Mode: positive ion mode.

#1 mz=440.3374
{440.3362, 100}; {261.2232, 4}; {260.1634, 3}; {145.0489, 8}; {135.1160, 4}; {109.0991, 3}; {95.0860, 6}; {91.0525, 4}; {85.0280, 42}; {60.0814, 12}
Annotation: CAR 18:2;O, C25H45NO5, [M+H]+; acylcarnitine by its class-specific fragments.
Peak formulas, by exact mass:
  440.3362 = precursor
  145.0489 = C6H9O4+
  135.1160 = C10H15+
  95.0860 = C7H11+
  85.0280 = C4H5O2+
  60.0814 = C3H10N+

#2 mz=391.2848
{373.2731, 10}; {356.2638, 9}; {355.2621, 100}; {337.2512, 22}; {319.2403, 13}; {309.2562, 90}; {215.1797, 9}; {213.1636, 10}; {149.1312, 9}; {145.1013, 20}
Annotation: Putatively 12-Ketolithocholic acid (C24H38O4, [M+H]+): C1CC2CC(O)CCC2(C)C2CC(=O)C3(C)C(C(C)CCC(=O)O)CCC3C12 Isomers are not excluded.
Peak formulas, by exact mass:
  373.2731 = C24H37O3+
  355.2621 = C24H35O2+
  337.2512 = C24H33O+
  319.2403 = C24H31+
  309.2562 = C23H33+
  215.1797 = C16H23+
  213.1636 = C16H21+
  149.1312 = C11H17+
  145.1013 = C11H13+

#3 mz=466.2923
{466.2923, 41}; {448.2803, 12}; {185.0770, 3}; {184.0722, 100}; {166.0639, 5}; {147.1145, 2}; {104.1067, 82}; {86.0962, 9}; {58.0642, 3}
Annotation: Lipid: LPC 14:1 (C22H44NO7P, [M+H]+). The chain is known only by its carbons and double bonds.
Peak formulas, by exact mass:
  466.2923 = precursor
  448.2803 = C22H43NO6P+
  184.0722 = C5H15NO4P+
  166.0639 = C12H8N+
  104.1067 = C5H14NO+
  86.0962 = C5H12N+

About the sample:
Sample origin: Homo sapiens
Acquired on: 6545 Q-TOF LC/MS
Project: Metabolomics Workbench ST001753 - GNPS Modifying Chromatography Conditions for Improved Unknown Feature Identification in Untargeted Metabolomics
